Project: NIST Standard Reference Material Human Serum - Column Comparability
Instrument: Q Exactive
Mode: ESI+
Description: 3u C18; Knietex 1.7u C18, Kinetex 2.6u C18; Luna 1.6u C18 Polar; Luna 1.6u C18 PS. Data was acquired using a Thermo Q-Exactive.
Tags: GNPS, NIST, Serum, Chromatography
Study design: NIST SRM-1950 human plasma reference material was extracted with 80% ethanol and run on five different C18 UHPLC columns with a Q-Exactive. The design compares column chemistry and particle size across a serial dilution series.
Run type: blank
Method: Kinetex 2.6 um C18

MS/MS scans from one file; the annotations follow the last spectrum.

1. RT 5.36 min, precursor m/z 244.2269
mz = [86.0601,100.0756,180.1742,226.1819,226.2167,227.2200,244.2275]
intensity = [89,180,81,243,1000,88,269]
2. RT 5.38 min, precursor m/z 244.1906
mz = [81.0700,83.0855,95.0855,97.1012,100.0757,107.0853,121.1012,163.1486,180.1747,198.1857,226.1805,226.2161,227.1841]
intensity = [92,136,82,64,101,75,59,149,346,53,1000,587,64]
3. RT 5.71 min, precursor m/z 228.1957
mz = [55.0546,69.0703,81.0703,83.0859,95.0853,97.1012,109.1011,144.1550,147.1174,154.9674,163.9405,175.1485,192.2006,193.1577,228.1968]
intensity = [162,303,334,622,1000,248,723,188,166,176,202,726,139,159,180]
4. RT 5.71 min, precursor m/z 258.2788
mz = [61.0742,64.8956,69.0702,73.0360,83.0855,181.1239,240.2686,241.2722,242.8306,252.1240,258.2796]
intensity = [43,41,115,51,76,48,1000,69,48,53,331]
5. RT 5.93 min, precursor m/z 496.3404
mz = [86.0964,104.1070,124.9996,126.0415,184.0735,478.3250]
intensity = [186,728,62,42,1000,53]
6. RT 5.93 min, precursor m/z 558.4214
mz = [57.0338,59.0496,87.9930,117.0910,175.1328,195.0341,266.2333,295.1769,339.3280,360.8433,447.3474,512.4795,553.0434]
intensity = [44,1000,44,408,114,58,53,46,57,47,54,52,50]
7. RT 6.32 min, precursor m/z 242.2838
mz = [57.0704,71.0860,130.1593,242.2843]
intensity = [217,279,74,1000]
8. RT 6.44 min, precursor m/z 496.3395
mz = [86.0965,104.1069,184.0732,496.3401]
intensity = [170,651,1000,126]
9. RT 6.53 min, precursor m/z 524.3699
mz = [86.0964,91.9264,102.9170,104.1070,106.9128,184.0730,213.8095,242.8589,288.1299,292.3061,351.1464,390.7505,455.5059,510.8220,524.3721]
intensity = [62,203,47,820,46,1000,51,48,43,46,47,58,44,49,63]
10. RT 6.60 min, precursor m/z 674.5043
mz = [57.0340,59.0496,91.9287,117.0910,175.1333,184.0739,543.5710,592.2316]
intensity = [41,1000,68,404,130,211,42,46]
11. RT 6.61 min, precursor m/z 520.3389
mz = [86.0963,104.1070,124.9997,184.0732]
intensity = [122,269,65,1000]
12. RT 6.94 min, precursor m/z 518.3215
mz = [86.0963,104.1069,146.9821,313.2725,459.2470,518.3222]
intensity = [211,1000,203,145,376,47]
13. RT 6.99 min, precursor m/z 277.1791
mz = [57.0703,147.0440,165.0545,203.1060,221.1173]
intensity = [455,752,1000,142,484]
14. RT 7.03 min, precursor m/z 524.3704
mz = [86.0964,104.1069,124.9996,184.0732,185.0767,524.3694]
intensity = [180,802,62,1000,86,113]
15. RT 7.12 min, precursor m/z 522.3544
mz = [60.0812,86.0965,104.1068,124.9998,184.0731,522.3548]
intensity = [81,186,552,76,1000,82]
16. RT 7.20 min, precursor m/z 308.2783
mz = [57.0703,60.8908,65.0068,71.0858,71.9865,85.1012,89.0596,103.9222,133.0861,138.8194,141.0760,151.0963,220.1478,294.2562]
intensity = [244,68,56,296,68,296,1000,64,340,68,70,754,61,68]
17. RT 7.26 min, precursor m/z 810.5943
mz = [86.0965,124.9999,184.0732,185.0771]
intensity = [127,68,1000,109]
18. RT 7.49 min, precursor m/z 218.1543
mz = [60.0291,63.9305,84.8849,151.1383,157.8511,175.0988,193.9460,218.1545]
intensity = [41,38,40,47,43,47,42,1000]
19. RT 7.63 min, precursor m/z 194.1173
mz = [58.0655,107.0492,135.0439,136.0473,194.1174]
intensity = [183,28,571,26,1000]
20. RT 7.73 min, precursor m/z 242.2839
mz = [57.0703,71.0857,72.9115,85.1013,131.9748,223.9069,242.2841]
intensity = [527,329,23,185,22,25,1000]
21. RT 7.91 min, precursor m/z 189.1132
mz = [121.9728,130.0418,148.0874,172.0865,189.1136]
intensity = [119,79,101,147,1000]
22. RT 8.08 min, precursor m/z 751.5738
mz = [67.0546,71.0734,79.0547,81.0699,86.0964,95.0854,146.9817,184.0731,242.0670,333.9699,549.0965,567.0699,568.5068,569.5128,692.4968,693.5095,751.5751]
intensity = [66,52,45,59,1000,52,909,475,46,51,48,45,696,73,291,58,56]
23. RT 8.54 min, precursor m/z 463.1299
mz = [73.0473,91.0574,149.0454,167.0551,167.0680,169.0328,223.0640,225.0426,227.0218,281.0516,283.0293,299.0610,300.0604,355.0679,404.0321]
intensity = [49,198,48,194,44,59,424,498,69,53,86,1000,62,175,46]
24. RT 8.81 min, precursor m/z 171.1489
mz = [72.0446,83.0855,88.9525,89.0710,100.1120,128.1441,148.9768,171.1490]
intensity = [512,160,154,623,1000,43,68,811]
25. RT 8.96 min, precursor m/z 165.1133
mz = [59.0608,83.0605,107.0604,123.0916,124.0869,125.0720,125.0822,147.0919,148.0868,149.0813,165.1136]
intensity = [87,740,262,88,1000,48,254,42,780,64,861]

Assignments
1 (244.2269): C14H30NO2+; most likely C14H29NO2 as [M+H]+. No structure assigned.
Fragment ions: 86.0601 C4H8NO+ | 100.0756 C5H10NO+ | 180.1742 C12H22N+ | 226.2167 C14H28NO+ | 244.2275 C14H30NO2+ precursor
2 (244.1906): C13H26NO3+; most likely C13H25NO3 as [M+H]+. No structure assigned.
Fragment ions: 81.0700 C6H9+ | 83.0855 C6H11+ | 95.0855 C7H11+ | 97.1012 C7H13+ | 100.0757 C5H10NO+ | 107.0853 C8H11+ | 121.1012 C9H13+ | 163.1486 C12H19+ | 180.1747 C12H22N+ | 198.1857 C12H24NO+ | 226.1805 C13H24NO2+
Chance of each structure for C13H25NO3 [M+H]+: 13-amino-13-oxotridecanoic acid, NC(=O)CCCCCCCCCCCC(=O)O (in silico): 9% | N-Undecanoylglycine, CCCCCCCCCCC(=O)NCC(=O)O: 5% | other: 86%
3 (228.1957): Ion formula C13H26NO2+; adduct and structure open.
Fragment ions: 55.0546 C4H7+ | 69.0703 C5H9+ | 81.0703 C6H9+ | 83.0859 C6H11+ | 95.0853 C7H11+ | 97.1012 C7H13+ | 109.1011 C8H13+ | 147.1174 C11H15+ | 175.1485 C13H19+ | 193.1577 C13H21O+ | 228.1968 C13H26NO2+ precursor
4 (258.2788): C16H36NO+; most likely C16H35NO as [M+H]+. No structure assigned.
Fragment ions: 69.0702 C5H9+ | 83.0855 C6H11+ | 240.2686 C16H34N+ | 258.2796 C16H36NO+ precursor
Chance of each structure for C16H35NO [M+H]+: 1-aminohexadecan-2-ol, CCCCCCCCCCCCCCC(O)CN: 22% | CCCCCCCCCCCCC(O)CCCN (in silico): 3% | other: 75%
5 (496.3404): Lipid: LPC 16:0 (C24H50NO7P, [M+H]+).
Fragment ions: 86.0964 C5H12N+ | 104.1070 C5H14NO+ | 124.9996 C2H6O4P+ | 184.0735 C5H15NO4P+
6 (558.4214): PPG (9), CC(O)COC(C)COC(C)COC(C)COC(C)COC(C)COC(C)COC(C)COC(C)CO; C27H56O10, [M+NH4]+. No standard was run. Likely class: Organooxygen compounds.
Fragment ions: 57.0338 C3H5O+ | 59.0496 C3H7O+ | 117.0910 C6H13O2+ | 175.1328 C9H19O3+
Chance of each structure for C27H56O10 [M+NH4]+: PPG (9), CC(O)COC(C)COC(C)COC(C)COC(C)COC(C)COC(C)COC(C)COC(C)CO: 95% | other: 5%
7 (242.2838): Ion formula C16H36N+; adduct and structure open. Likely class: Organonitrogen compounds.
Fragment ions: 57.0704 C4H9+ | 71.0860 C5H11+ | 130.1593 C8H20N+ | 242.2843 C16H36N+ precursor
8 (496.3395): LPC 16:0, C24H50NO7P, [M+H]+; lysophosphatidylcholine by its class-specific fragments.
Fragment ions: 86.0965 C5H12N+ | 104.1069 C5H14NO+ | 184.0732 C5H15NO4P+ | 496.3401 C24H51NO7P+ precursor
9 (524.3699): Level 3: LPC 18:0 | C26H54NO7P | [M+H]+.
Fragment ions: 86.0964 C5H12N+ | 104.1070 C5H14NO+ | 184.0730 C5H15NO4P+ | 524.3721 C26H55NO7P+ precursor
10 (674.5043): PPG (11), CC(O)COC(C)COC(C)COC(C)COC(C)COC(C)COC(C)COC(C)COC(C)COC(C)COC(C)CO; C33H68O12, [M+NH4]+. No standard was run. Likely class: Organooxygen compounds.
Fragment ions: 57.0340 C3H5O+ | 59.0496 C3H7O+ | 117.0910 C6H13O2+ | 175.1333 C9H19O3+ | 184.0739 C9H12O4+•
Chance of each structure for C33H68O12 [M+NH4]+: PPG (11), CC(O)COC(C)COC(C)COC(C)COC(C)COC(C)COC(C)COC(C)COC(C)COC(C)COC(C)CO: 91% | other: 9%
11 (520.3389): Lipid: LPC 18:2 (C26H50NO7P, [M+H]+).
Fragment ions: 86.0963 C5H12N+ | 104.1070 C5H14NO+ | 124.9997 C2H6O4P+ | 184.0732 C5H15NO4P+
12 (518.3215): [M+Na]+ of LPC 16:0, C24H50NO7P; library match, given at the level the spectrum supports. Belongs to lysophosphatidylcholine.
Fragment ions: 86.0963 C5H12N+ | 104.1069 C5H14NO+ | 146.9821 C2H5NaO4P+ | 313.2725 C19H37O3+ | 459.2470 C21H41NaO7P+ | 518.3222 C24H50NNaO7P+ precursor
13 (277.1791): Ion formula C17H25O3+; adduct and structure open. Likely class: Cinnamic acids and derivatives.
Fragment ions: 57.0703 C4H9+ | 147.0440 C9H7O2+ | 165.0545 C9H9O3+ | 203.1060 C13H15O2+ | 221.1173 C13H17O3+
14 (524.3704): Fragments are those of a lysophosphatidylcholine. Mass fits LPC 18:0, C26H54NO7P, as [M+H]+.
Fragment ions: 86.0964 C5H12N+ | 104.1069 C5H14NO+ | 124.9996 C2H6O4P+ | 184.0732 C5H15NO4P+ | 524.3694 C26H55NO7P+ precursor
15 (522.3544): Lipid: LPC 18:1 (C26H52NO7P, [M+H]+).
Fragment ions: 60.0812 C3H10N+ | 86.0965 C5H12N+ | 104.1068 C5H14NO+ | 124.9998 C2H6O4P+ | 184.0731 C5H15NO4P+ | 522.3548 C26H53NO7P+ precursor
16 (308.2783): C16H38NO4+; most likely C16H34O4 as [M+NH4]+. No structure assigned. Likely class: Organooxygen compounds.
Fragment ions: 57.0703 C4H9+ | 71.0858 C5H11+ | 85.1012 C6H13+ | 151.0963 C6H15O4+
Chance of each structure for C16H34O4 [M+NH4]+: 2-[2-(2-decoxyethoxy)ethoxy]ethanol, CCCCCCCCCCOCCOCCOCCO: 49% | 2-[2-[2-(8-methylnonoxy)ethoxy]ethoxy]ethanol, CC(C)CCCCCCCOCCOCCOCCO: 14% | 2-[2-[2-(3-methylnonoxy)ethoxy]ethoxy]ethanol, CCCCCCC(C)CCOCCOCCOCCO: 6% | 2-[2-[2-(7-methylnonoxy)ethoxy]ethoxy]ethanol, CCC(C)CCCCCCOCCOCCOCCO: 4% | other: 27%
17 (810.5943): C46H85NO8P+; most likely C46H84NO8P as [M+H]+. No structure assigned. Likely class: Glycerophospholipids.
Fragment ions: 86.0965 C5H12N+ | 124.9999 C2H6O4P+ | 184.0732 C5H15NO4P+
18 (218.1543): Unknown.
19 (194.1173): C11H16NO2+; most likely C11H16NO2 as [M]+. No structure assigned.
Fragment ions: 58.0655 C3H8N+ | 107.0492 C7H7O+ | 135.0439 C8H7O2+ | 194.1174 C11H16NO2+ precursor
Chance of each structure for C11H16NO2 [M]+: (4-carboxyphenyl)methyl-trimethylazanium, C[N+](C)(C)Cc1ccc(C(=O)O)cc1: 56% | (3-carboxyphenyl)methyl-trimethylazanium, C[N+](C)(C)Cc1cccc(C(=O)O)c1: 6% | other: 38%
20 (242.2839): Ion formula C16H36N+; adduct and structure open. Likely class: Organonitrogen compounds.
Fragment ions: 57.0703 C4H9+ | 71.0857 C5H11+ | 85.1013 C6H13+ | 242.2841 C16H36N+ precursor
21 (189.1132): Ion formula C10H13N4+; adduct and structure open.
Fragment ions: 148.0874 C8H10N3+ | 172.0865 C10H10N3+ | 189.1136 C10H13N4+ precursor
22 (751.5738): C41H81N2NaO6P+; most likely C41H81N2O6P as [M+Na]+. No structure assigned. Likely class: Sphingolipids.
Fragment ions: 67.0546 C5H7+ | 79.0547 C6H7+ | 81.0699 C6H9+ | 86.0964 C5H12N+ | 95.0854 C7H11+ | 146.9817 C2H5NaO4P+ | 692.4968 C38H72NNaO6P+ | 751.5751 C41H81N2NaO6P+ precursor
23 (463.1299): Ion formula C23H22F3N2O3S+; adduct and structure open.
Fragment ions: 91.0574 C4H11S+ | 167.0680 C7H10F3O+ | 169.0328 C5H10FO3S+ | 281.0516 C16H7F2N2O+ | 299.0610 C16H13NO3S+• | 355.0679 C19H10F3N2O2+
24 (171.1489): C9H19N2O+; most likely C9H18N2O as [M+H]+. No structure assigned.
Fragment ions: 72.0446 C3H6NO+ | 83.0855 C6H11+ | 89.0710 C3H9N2O+ | 100.1120 C6H14N+ | 128.1441 C8H18N+ | 171.1490 C9H19N2O+ precursor
25 (165.1133): Ion formula C8H13N4+; adduct and structure open.
Fragment ions: 59.0608 C2H7N2+ | 83.0605 C4H7N2+ | 107.0604 C6H7N2+ | 123.0916 C7H11N2+ | 124.0869 C6H10N3+ | 125.0822 C5H9N4+ | 148.0868 C8H10N3+ | 149.0813 C7H9N4+ | 165.1136 C8H13N4+ precursor
